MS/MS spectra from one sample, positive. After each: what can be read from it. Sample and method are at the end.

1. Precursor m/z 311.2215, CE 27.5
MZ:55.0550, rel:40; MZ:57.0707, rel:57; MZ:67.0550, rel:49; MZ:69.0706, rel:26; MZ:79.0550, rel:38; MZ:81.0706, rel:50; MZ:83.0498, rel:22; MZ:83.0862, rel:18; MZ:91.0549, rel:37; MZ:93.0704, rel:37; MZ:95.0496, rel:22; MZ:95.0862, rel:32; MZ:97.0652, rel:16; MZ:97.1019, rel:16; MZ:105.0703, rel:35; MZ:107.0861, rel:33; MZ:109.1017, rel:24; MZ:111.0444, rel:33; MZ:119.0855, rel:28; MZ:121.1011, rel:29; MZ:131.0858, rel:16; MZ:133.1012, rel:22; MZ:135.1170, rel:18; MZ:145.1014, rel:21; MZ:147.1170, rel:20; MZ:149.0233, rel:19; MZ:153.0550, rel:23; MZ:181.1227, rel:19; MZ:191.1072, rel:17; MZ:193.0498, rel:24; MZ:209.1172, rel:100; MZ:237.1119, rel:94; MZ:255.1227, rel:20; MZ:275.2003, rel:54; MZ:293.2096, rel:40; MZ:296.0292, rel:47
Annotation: Composition C18H31O4+; not identified further. (p = 0.99).
Assigned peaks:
55.0550: C4H7+
57.0707: C4H9+
67.0550: C5H7+
69.0706: C5H9+
79.0550: C6H7+
81.0706: C6H9+
83.0498: C5H7O+
83.0862: C6H11+
91.0549: C7H7+
93.0704: C7H9+
95.0496: C6H7O+
95.0862: C7H11+
97.0652: C6H9O+
97.1019: C7H13+
105.0703: C8H9+
107.0861: C8H11+
109.1017: C8H13+
111.0444: C6H7O2+
119.0855: C9H11+ loss of C9H20O4
121.1011: C9H13+ loss of C9H18O4
131.0858: C10H11+ loss of C8H20O4
133.1012: C10H13+ loss of C8H18O4
135.1170: C10H15+ loss of C8H16O4
145.1014: C11H13+ loss of C7H18O4
147.1170: C11H15+ loss of C7H16O4
153.0550: C8H9O3+ loss of C10H22O
181.1227: C11H17O2+ loss of C7H14O2
209.1172: C12H17O3+ loss of C6H14O
275.2003: C18H27O2+ loss of 2 H2O

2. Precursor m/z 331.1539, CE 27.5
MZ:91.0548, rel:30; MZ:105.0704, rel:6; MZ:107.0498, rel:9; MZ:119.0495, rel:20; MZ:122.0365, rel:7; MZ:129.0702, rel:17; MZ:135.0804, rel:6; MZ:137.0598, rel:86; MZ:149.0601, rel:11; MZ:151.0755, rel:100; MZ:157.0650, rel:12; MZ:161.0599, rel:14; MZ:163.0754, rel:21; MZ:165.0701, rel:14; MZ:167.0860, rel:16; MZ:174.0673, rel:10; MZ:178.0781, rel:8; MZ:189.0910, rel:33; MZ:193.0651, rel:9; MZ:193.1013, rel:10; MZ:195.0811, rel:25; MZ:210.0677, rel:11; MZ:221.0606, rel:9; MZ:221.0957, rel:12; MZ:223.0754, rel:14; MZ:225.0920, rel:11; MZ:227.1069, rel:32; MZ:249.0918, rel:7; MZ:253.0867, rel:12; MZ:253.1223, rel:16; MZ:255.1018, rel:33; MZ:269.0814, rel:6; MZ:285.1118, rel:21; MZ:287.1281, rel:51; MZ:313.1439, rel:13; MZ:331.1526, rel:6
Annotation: Composition C19H23O5+; not identified further. (p = 1.00).
Assigned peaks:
91.0548: C7H7+
105.0704: C8H9+
107.0498: C7H7O+
119.0495: C8H7O+
129.0702: C10H9+
135.0804: C9H11O+ loss of C10H12O4
137.0598: C8H9O2+ loss of C11H14O3
149.0601: C9H9O2+ loss of C10H14O3
151.0755: C9H11O2+ loss of C10H12O3
157.0650: C11H9O+ loss of C8H14O4
161.0599: C10H9O2+ loss of C9H14O3
163.0754: C10H11O2+ loss of C9H12O3
165.0701: C13H9+ loss of C6H14O5
167.0860: C13H11+ loss of C6H12O5
189.0910: C12H13O2+ loss of C7H10O3
193.1013: C15H13+ loss of C4H10O5
195.0811: C14H11O+ loss of C5H12O4
210.0677: C14H10O2+•
221.0957: C16H13O+ loss of C3H10O4
225.0920: C15H13O2+ loss of C4H10O3
227.1069: C15H15O2+ loss of C4H8O3
249.0918: C17H13O2+ loss of C2H10O3
253.0867: C16H13O3+ loss of C3H10O2
253.1223: C17H17O2+ loss of C2H6O3
255.1018: C16H15O3+ loss of C3H8O2
269.0814: C16H13O4+ loss of C3H10O
285.1118: C17H17O4+ loss of C2H6O
287.1281: C17H19O4+ loss of C2H4O
313.1439: C19H21O4+ loss of H2O
331.1526: C19H23O5+ (precursor)

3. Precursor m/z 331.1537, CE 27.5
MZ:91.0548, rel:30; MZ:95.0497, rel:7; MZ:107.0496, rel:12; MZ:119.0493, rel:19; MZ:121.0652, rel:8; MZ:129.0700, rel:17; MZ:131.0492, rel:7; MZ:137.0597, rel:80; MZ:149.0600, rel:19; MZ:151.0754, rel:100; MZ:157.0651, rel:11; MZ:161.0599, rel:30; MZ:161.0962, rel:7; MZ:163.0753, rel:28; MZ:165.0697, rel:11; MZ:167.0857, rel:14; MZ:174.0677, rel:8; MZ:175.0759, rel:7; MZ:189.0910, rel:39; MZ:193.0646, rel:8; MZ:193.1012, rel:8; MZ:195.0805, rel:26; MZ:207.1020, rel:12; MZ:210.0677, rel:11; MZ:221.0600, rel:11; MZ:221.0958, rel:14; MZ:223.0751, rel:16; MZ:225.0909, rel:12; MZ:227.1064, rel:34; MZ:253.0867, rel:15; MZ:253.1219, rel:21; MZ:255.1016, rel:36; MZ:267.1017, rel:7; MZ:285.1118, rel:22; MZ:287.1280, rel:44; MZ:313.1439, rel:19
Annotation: Composition C19H23O5+; not identified further. (p = 1.00).
Assigned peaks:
91.0548: C7H7+
95.0497: C6H7O+
107.0496: C7H7O+
119.0493: C8H7O+
121.0652: C8H9O+
129.0700: C10H9+
131.0492: C9H7O+
137.0597: C8H9O2+ loss of C11H14O3
149.0600: C9H9O2+ loss of C10H14O3
151.0754: C9H11O2+ loss of C10H12O3
157.0651: C11H9O+ loss of C8H14O4
161.0599: C10H9O2+ loss of C9H14O3
161.0962: C11H13O+ loss of C8H10O4
163.0753: C10H11O2+ loss of C9H12O3
165.0697: C13H9+ loss of C6H14O5
167.0857: C13H11+ loss of C6H12O5
175.0759: C11H11O2+ loss of C8H12O3
189.0910: C12H13O2+ loss of C7H10O3
193.1012: C15H13+ loss of C4H10O5
195.0805: C14H11O+ loss of C5H12O4
207.1020: C12H15O3+ loss of C7H8O2
210.0677: C14H10O2+•
221.0958: C16H13O+ loss of C3H10O4
225.0909: C15H13O2+ loss of C4H10O3
227.1064: C15H15O2+ loss of C4H8O3
253.0867: C16H13O3+ loss of C3H10O2
253.1219: C17H17O2+ loss of C2H6O3
255.1016: C16H15O3+ loss of C3H8O2
267.1017: C17H15O3+ loss of C2H8O2
285.1118: C17H17O4+ loss of C2H6O
287.1280: C17H19O4+ loss of C2H4O
313.1439: C19H21O4+ loss of H2O

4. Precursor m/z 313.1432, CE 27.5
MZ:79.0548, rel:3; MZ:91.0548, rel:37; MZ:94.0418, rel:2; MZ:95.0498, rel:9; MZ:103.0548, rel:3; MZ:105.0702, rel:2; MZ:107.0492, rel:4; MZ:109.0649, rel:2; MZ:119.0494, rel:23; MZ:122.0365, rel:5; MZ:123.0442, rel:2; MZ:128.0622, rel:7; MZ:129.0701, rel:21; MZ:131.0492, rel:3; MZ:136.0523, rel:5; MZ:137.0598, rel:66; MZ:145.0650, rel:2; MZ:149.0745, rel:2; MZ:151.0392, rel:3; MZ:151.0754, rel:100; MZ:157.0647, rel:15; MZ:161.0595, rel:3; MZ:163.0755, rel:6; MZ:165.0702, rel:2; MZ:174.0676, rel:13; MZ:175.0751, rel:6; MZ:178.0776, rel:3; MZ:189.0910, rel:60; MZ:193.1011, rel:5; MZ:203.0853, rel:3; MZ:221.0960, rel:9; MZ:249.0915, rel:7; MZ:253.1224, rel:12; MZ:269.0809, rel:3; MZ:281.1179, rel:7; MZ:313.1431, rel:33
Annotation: Level 3: related to the [M+H-H2O]+ ion of 1-(4-hydroxy-3-methoxyphenyl)-6-methoxy-2,3-dimethyl-3,4-dihydro-1H-naphthalene-2,7-diol, COc1cc(C2c3cc(O)c(OC)cc3CC(C)C2(C)O)ccc1O, with -CH2 (-14.0157 Da). Ion formula C19H21O4+. The scaffold is a hypothesis. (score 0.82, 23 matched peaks).
Assigned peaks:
91.0548: C7H7+
105.0702: C8H9+
107.0492: C7H7O+
119.0494: C8H7O+ loss of C11H14O3
123.0442: C7H7O2+ loss of C12H14O2
129.0701: C10H9+ loss of C9H12O4
131.0492: C9H7O+ loss of C10H14O3
137.0598: C8H9O2+ loss of C11H12O2
145.0650: C10H9O+ loss of C9H12O3
151.0754: C9H11O2+ loss of C10H10O2
157.0647: C11H9O+ loss of C8H12O3
174.0676: C11H10O2+•
175.0751: C11H11O2+ loss of C8H10O2
189.0910: C12H13O2+ loss of C7H8O2
269.0809: C16H13O4+ loss of C3H8
281.1179: C18H17O3+ loss of CH4O
313.1431: C19H21O4+ (precursor)

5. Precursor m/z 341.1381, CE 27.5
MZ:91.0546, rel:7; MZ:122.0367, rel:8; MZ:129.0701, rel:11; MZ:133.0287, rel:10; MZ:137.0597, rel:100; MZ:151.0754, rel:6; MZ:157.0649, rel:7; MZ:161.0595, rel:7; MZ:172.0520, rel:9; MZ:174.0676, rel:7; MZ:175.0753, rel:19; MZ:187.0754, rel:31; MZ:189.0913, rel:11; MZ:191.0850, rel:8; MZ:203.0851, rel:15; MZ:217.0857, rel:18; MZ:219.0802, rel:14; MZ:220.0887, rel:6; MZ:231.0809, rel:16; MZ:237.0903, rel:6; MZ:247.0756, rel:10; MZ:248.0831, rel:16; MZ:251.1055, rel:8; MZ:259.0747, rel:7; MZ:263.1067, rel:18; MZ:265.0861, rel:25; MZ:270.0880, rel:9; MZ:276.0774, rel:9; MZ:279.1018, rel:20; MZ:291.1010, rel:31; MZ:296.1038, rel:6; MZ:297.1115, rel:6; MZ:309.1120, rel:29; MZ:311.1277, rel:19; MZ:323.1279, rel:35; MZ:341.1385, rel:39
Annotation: Composition C20H21O5+; not identified further. (p = 1.00).
Assigned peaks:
91.0546: C7H7+
129.0701: C10H9+
133.0287: C8H5O2+
137.0597: C8H9O2+
151.0754: C9H11O2+ loss of C11H10O3
157.0649: C11H9O+ loss of C9H12O4
161.0595: C10H9O2+ loss of C10H12O3
175.0753: C11H11O2+ loss of C9H10O3
187.0754: C12H11O2+ loss of C8H10O3
189.0913: C12H13O2+ loss of C8H8O3
191.0850: C15H11+ loss of C5H10O5
203.0851: C16H11+ loss of C4H10O5
217.0857: C13H13O3+ loss of C7H8O2
219.0802: C16H11O+ loss of C4H10O4
231.0809: C17H11O+ loss of C3H10O4
247.0756: C17H11O2+ loss of C3H10O3
248.0831: C17H12O2+•
263.1067: C18H15O2+ loss of C2H6O3
265.0861: C17H13O3+ loss of C3H8O2
279.1018: C18H15O3+ loss of C2H6O2
309.1120: C19H17O4+ loss of CH4O
311.1277: C19H19O4+ loss of CH2O
323.1279: C20H19O4+ loss of H2O
341.1385: C20H21O5+ (precursor)

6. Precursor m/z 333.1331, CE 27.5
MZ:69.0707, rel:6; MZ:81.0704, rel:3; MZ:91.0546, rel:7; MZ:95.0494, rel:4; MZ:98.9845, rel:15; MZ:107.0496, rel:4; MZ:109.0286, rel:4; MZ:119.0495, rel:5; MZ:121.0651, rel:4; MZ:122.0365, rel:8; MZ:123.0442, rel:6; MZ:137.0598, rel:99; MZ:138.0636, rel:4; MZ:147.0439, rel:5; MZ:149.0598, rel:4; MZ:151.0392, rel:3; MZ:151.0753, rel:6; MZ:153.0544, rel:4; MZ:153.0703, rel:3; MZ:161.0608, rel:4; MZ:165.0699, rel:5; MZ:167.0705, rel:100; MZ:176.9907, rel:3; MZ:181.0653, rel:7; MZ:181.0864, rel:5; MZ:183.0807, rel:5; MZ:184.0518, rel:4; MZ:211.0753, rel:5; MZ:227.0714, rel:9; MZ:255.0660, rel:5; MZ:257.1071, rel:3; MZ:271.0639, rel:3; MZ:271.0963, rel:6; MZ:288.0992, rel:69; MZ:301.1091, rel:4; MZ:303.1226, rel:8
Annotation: Precursor ion composition C18H21O6+; no structure assigned.
Assigned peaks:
69.0707: C5H9+
91.0546: C7H7+
95.0494: C6H7O+
119.0495: C8H7O+
121.0651: C8H9O+
123.0442: C7H7O2+
137.0598: C8H9O2+ loss of C10H12O4
147.0439: C9H7O2+ loss of C9H14O4
149.0598: C9H9O2+ loss of C9H12O4
151.0753: C9H11O2+ loss of C9H10O4
153.0544: C8H9O3+ loss of C10H12O3
161.0608: C10H9O2+ loss of C8H12O4
165.0699: C13H9+ loss of C5H12O6
167.0705: C9H11O3+ loss of C9H10O3
181.0653: C13H9O+ loss of C5H12O5
181.0864: C10H13O3+ loss of C8H8O3
183.0807: C13H11O+ loss of C5H10O5
211.0753: C14H11O2+ loss of C4H10O4
227.0714: C14H11O3+ loss of C4H10O3
255.0660: C15H11O4+ loss of C3H10O2
271.0963: C16H15O4+ loss of C2H6O2
288.0992: C16H16O5+•
303.1226: C17H19O5+ loss of CH2O

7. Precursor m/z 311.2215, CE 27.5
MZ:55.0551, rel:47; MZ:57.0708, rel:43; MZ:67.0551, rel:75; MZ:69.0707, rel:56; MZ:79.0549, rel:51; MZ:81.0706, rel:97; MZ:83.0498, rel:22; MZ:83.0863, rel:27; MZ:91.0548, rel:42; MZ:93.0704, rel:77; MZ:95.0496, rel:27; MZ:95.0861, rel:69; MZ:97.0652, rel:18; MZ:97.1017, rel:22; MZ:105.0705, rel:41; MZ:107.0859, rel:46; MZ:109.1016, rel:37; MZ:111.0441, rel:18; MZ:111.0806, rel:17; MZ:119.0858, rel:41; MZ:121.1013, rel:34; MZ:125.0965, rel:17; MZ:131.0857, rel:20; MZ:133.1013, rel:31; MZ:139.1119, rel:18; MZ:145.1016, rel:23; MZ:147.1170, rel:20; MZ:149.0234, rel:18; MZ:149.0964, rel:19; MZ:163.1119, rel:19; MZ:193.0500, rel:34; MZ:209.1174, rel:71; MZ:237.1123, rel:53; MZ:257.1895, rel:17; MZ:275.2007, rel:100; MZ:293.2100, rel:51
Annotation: Composition C18H31O4+; not identified further. (p = 1.00).
Assigned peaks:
55.0551: C4H7+
57.0708: C4H9+
67.0551: C5H7+
69.0707: C5H9+
79.0549: C6H7+
81.0706: C6H9+
83.0498: C5H7O+
83.0863: C6H11+
91.0548: C7H7+
93.0704: C7H9+
95.0496: C6H7O+
95.0861: C7H11+
97.0652: C6H9O+
97.1017: C7H13+
105.0705: C8H9+
107.0859: C8H11+
109.1016: C8H13+
111.0441: C6H7O2+
111.0806: C7H11O+
119.0858: C9H11+ loss of C9H20O4
121.1013: C9H13+ loss of C9H18O4
125.0965: C8H13O+ loss of C10H18O3
131.0857: C10H11+ loss of C8H20O4
133.1013: C10H13+ loss of C8H18O4
139.1119: C9H15O+ loss of C9H16O3
145.1016: C11H13+ loss of C7H18O4
147.1170: C11H15+ loss of C7H16O4
149.0964: C10H13O+ loss of C8H18O3
163.1119: C11H15O+ loss of C7H16O3
209.1174: C12H17O3+ loss of C6H14O
275.2007: C18H27O2+ loss of 2 H2O

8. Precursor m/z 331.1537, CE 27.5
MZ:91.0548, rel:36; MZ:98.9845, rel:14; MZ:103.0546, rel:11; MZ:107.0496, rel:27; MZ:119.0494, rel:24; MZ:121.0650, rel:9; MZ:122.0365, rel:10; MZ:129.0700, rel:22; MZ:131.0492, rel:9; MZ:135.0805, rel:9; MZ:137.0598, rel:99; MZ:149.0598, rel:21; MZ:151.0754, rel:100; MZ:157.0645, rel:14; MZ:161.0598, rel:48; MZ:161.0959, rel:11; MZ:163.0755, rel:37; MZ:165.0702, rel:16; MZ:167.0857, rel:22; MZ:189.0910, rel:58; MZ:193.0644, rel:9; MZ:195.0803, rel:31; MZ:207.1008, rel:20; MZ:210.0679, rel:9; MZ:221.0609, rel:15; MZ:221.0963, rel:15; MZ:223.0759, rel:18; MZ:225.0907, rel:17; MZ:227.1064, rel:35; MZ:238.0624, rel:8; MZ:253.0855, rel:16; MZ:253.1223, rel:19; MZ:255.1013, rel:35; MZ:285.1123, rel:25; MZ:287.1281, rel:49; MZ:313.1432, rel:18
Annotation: Composition C19H23O5+; not identified further. (p = 1.00).
Assigned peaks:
91.0548: C7H7+
103.0546: C8H7+
107.0496: C7H7O+
119.0494: C8H7O+
121.0650: C8H9O+
122.0365: C7H6O2+•
129.0700: C10H9+
131.0492: C9H7O+
135.0805: C9H11O+ loss of C10H12O4
137.0598: C8H9O2+ loss of C11H14O3
149.0598: C9H9O2+ loss of C10H14O3
151.0754: C9H11O2+ loss of C10H12O3
157.0645: C11H9O+ loss of C8H14O4
161.0598: C10H9O2+ loss of C9H14O3
161.0959: C11H13O+ loss of C8H10O4
163.0755: C10H11O2+ loss of C9H12O3
165.0702: C13H9+ loss of C6H14O5
167.0857: C13H11+ loss of C6H12O5
189.0910: C12H13O2+ loss of C7H10O3
195.0803: C14H11O+ loss of C5H12O4
221.0963: C16H13O+ loss of C3H10O4
225.0907: C15H13O2+ loss of C4H10O3
227.1064: C15H15O2+ loss of C4H8O3
253.0855: C16H13O3+ loss of C3H10O2
253.1223: C17H17O2+ loss of C2H6O3
255.1013: C16H15O3+ loss of C3H8O2
285.1123: C17H17O4+ loss of C2H6O
287.1281: C17H19O4+ loss of C2H4O
313.1432: C19H21O4+ loss of H2O

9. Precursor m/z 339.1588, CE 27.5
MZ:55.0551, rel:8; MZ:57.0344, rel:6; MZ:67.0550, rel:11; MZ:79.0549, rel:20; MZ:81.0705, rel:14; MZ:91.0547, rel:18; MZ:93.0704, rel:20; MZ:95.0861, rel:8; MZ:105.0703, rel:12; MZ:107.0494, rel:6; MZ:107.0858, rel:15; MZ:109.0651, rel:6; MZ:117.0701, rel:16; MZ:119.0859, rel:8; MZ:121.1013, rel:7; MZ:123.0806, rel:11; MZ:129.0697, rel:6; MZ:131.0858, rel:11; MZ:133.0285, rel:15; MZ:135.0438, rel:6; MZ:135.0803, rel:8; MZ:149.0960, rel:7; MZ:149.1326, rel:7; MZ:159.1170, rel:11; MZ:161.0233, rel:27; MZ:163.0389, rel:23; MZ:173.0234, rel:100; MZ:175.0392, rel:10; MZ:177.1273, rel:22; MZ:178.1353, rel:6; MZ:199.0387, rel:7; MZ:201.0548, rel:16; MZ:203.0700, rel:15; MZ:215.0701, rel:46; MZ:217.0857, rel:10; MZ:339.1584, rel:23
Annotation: Composition C21H23O4+; not identified further. (p = 0.96).
Assigned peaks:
55.0551: C4H7+
57.0344: C3H5O+
67.0550: C5H7+
79.0549: C6H7+
81.0705: C6H9+
91.0547: C7H7+
93.0704: C7H9+
95.0861: C7H11+
105.0703: C8H9+
107.0494: C7H7O+
107.0858: C8H11+
109.0651: C7H9O+
117.0701: C9H9+
119.0859: C9H11+
121.1013: C9H13+
123.0806: C8H11O+
129.0697: C10H9+
131.0858: C10H11+
133.0285: C8H5O2+
135.0438: C8H7O2+
135.0803: C9H11O+
149.0960: C10H13O+ loss of C11H10O3
149.1326: C11H17+ loss of C10H6O4
159.1170: C12H15+ loss of C9H8O4
161.0233: C9H5O3+ loss of C12H18O
163.0389: C9H7O3+ loss of C12H16O
175.0392: C10H7O3+ loss of C11H16O
177.1273: C12H17O+ loss of C9H6O3
199.0387: C12H7O3+ loss of C9H16O
201.0548: C12H9O3+ loss of C9H14O
203.0700: C12H11O3+ loss of C9H12O
215.0701: C13H11O3+ loss of C8H12O
217.0857: C13H13O3+ loss of C8H10O
339.1584: C21H23O4+ (precursor)

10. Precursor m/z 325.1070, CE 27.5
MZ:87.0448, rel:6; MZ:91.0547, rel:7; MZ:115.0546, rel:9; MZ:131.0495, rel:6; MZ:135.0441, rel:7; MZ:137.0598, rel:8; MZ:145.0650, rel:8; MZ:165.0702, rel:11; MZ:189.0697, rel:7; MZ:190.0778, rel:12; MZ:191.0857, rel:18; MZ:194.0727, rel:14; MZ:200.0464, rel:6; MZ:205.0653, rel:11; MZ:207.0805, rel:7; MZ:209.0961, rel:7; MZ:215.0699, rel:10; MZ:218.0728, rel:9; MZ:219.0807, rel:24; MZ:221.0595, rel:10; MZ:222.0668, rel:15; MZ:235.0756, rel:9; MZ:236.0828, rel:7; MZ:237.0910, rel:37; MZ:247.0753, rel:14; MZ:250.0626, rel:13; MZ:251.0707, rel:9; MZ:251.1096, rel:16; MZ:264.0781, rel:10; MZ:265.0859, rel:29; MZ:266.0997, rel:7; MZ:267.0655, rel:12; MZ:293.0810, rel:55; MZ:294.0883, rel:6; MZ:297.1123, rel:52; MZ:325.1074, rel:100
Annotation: Composition C19H17O5+; not identified further. (p = 1.00).
Assigned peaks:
87.0448: C4H7O2+
91.0547: C7H7+
115.0546: C9H7+
131.0495: C9H7O+ loss of C10H10O4
135.0441: C8H7O2+ loss of C11H10O3
137.0598: C8H9O2+ loss of C11H8O3
145.0650: C10H9O+ loss of C9H8O4
165.0702: C13H9+ loss of C6H8O5
189.0697: C15H9+ loss of C4H8O5
190.0778: C15H10+•
191.0857: C15H11+ loss of C4H6O5
194.0727: C14H10O+•
200.0464: C12H8O3+•
205.0653: C15H9O+ loss of C4H8O4
207.0805: C15H11O+ loss of C4H6O4
209.0961: C15H13O+ loss of C4H4O4
215.0699: C13H11O3+ loss of C6H6O2
218.0728: C16H10O+•
219.0807: C16H11O+ loss of C3H6O4
221.0595: C15H9O2+ loss of C4H8O3
235.0756: C16H11O2+ loss of C3H6O3
236.0828: C16H12O2+•
237.0910: C16H13O2+ loss of C3H4O3
247.0753: C17H11O2+ loss of C2H6O3
250.0626: C16H10O3+•
251.0707: C16H11O3+ loss of C3H6O2
264.0781: C17H12O3+•
265.0859: C17H13O3+ loss of C2H4O2
267.0655: C16H11O4+ loss of C3H6O
293.0810: C18H13O4+ loss of CH4O
294.0883: C18H14O4+•
297.1123: C18H17O4+ loss of CO
325.1074: C19H17O5+ (precursor)

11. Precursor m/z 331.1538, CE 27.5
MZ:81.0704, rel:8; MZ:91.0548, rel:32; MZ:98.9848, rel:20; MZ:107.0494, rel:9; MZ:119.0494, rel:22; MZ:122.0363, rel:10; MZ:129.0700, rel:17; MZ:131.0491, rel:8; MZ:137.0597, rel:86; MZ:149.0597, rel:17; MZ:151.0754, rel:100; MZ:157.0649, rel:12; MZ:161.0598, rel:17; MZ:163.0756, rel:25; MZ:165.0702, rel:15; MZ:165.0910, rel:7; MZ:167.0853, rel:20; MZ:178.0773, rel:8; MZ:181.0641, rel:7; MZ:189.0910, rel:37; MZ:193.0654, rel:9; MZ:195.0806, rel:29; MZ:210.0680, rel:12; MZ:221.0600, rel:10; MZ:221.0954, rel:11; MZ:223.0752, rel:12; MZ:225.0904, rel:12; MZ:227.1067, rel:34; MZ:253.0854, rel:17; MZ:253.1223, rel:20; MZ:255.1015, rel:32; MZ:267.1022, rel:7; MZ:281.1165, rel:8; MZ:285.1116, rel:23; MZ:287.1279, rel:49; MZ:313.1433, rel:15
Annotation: Composition C19H23O5+; not identified further. (p = 1.00).
Assigned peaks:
81.0704: C6H9+
91.0548: C7H7+
107.0494: C7H7O+
119.0494: C8H7O+
122.0363: C7H6O2+•
129.0700: C10H9+
131.0491: C9H7O+
137.0597: C8H9O2+ loss of C11H14O3
149.0597: C9H9O2+ loss of C10H14O3
151.0754: C9H11O2+ loss of C10H12O3
157.0649: C11H9O+ loss of C8H14O4
161.0598: C10H9O2+ loss of C9H14O3
163.0756: C10H11O2+ loss of C9H12O3
165.0702: C13H9+ loss of C6H14O5
165.0910: C10H13O2+ loss of C9H10O3
167.0853: C13H11+ loss of C6H12O5
189.0910: C12H13O2+ loss of C7H10O3
195.0806: C14H11O+ loss of C5H12O4
210.0680: C14H10O2+•
227.1067: C15H15O2+ loss of C4H8O3
253.1223: C17H17O2+ loss of C2H6O3
255.1015: C16H15O3+ loss of C3H8O2
267.1022: C17H15O3+ loss of C2H8O2
287.1279: C17H19O4+ loss of C2H4O
313.1433: C19H21O4+ loss of H2O

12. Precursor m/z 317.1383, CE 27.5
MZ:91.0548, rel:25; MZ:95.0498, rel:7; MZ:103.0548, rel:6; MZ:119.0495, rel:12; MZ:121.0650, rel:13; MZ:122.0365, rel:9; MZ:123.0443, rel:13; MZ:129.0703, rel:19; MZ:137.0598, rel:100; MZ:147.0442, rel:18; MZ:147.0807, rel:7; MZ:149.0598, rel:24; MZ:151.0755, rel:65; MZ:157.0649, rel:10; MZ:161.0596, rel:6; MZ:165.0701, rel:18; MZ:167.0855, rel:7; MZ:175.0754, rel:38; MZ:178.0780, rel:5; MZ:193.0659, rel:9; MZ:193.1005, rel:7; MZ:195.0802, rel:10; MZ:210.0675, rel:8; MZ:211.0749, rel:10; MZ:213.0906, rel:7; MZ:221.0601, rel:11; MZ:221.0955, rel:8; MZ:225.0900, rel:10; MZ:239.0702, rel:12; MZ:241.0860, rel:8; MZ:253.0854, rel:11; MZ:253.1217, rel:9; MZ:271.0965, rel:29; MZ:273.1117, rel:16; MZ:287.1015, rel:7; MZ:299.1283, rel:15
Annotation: Likely formula C18H20O5 ([M+H]+, ion C18H21O5+). (p = 0.94).
Assigned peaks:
91.0548: C7H7+
95.0498: C6H7O+
103.0548: C8H7+
119.0495: C8H7O+ loss of C10H14O4
121.0650: C8H9O+ loss of C10H12O4
123.0443: C7H7O2+ loss of C11H14O3
129.0703: C10H9+ loss of C8H12O5
137.0598: C8H9O2+ loss of C10H12O3
147.0442: C9H7O2+ loss of C9H14O3
147.0807: C10H11O+ loss of C8H10O4
149.0598: C9H9O2+ loss of C9H12O3
151.0755: C9H11O2+ loss of C9H10O3
157.0649: C11H9O+ loss of C7H12O4
161.0596: C10H9O2+ loss of C8H12O3
165.0701: C13H9+ loss of C5H12O5
167.0855: C13H11+ loss of C5H10O5
175.0754: C11H11O2+ loss of C7H10O3
195.0802: C14H11O+ loss of C4H10O4
211.0749: C14H11O2+ loss of C4H10O3
213.0906: C14H13O2+ loss of C4H8O3
221.0601: C15H9O2+ loss of C3H12O3
239.0702: C15H11O3+ loss of C3H10O2
241.0860: C15H13O3+ loss of C3H8O2
271.0965: C16H15O4+ loss of C2H6O
299.1283: C18H19O4+ loss of H2O

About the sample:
Organism listed for the study: Lonicera japonica
Acquired on: Q Exactive
Title: Reference metabolome of Lonicera japonica, several tissues, redundant spectra removed
